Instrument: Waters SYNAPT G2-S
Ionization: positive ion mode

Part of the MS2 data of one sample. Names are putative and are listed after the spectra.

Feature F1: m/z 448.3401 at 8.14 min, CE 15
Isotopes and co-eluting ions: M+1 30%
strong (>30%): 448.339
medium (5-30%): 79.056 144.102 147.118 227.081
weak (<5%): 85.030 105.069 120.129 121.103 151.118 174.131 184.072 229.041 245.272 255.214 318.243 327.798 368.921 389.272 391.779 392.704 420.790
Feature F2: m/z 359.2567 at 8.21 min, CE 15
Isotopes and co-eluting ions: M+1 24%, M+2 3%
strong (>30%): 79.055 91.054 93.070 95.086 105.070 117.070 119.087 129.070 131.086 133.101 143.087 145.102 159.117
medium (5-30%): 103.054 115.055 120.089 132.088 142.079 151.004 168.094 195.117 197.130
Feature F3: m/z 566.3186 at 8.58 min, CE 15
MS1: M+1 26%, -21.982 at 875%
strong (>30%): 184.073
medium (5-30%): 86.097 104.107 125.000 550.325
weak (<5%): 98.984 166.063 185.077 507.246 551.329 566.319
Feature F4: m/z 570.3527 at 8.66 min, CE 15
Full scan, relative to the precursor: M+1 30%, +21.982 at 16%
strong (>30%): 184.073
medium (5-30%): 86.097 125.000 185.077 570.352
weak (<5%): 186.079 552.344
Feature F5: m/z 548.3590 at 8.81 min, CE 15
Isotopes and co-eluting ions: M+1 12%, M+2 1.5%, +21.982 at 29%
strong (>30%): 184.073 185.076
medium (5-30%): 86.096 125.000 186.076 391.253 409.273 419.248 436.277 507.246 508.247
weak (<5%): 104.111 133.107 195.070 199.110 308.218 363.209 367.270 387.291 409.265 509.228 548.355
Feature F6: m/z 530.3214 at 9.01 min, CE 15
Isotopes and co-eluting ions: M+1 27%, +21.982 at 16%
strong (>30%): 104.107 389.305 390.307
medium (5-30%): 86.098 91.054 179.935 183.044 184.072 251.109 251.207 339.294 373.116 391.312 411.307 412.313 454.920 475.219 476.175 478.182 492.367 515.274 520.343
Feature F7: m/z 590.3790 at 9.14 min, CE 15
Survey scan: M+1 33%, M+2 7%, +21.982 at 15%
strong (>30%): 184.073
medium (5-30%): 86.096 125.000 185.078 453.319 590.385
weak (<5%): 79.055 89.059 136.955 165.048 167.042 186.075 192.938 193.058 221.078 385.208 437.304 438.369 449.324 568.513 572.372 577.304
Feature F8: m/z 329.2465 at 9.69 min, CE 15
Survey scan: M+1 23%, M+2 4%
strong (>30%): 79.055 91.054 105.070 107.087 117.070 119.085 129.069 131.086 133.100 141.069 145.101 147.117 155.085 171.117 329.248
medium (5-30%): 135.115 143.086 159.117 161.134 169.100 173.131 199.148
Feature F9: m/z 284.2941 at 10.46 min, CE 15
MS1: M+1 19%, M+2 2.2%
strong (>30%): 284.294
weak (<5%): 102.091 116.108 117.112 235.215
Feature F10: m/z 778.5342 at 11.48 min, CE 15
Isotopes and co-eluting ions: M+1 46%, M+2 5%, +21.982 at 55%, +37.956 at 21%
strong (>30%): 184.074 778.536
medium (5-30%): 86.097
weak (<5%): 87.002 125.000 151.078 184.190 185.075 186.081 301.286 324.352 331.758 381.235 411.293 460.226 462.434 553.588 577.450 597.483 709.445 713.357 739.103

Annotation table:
F1 (448.3401): acylcarnitine; CAR 20:4; C27H45NO4; [M+H]+. Double-bond position and branching are not determined.
F2 (359.2567): Composition C23H35O3+; not identified further. May be an in-source fragment.
F3 (566.3186): Composition C28H50NNaO7P+; not identified further. Likely class: Glycerophospholipids. This ion alone may not settle the call.
F4 (570.3527): Composition C30H53NO7P+; not identified further.
F5 (548.3590): Not annotated.
F6 (530.3214): Fragment formulas: 389.305 C25H41O3+, 183.044 C12H7O2+, 104.107 C5H14NO+, 91.054 C7H7+. The ion is best explained as C27H49NO7P+.
F7 (590.3790): [M+H]+ of PC 22:2, C30H56NO8P.
F8 (329.2465): Peaks explained: 145.101 C11H13+, 131.086 C10H11+, 91.054 C7H7+. Composition C22H33O2+; not identified further. Confidence 1.00.
F9 (284.2941): Composition C18H38NO+; not identified further.
Chance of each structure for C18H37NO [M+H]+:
  0.12 4-dodecyl-2,6-dimethylmorpholine, CCCCCCCCCCCCN1CC(C)OC(C)C1
  0.88 other
F10 (778.5342): Fragments are those of a phosphatidylcholine. Mass fits PC 36:6, C44H76NO8P, as [M+H]+.
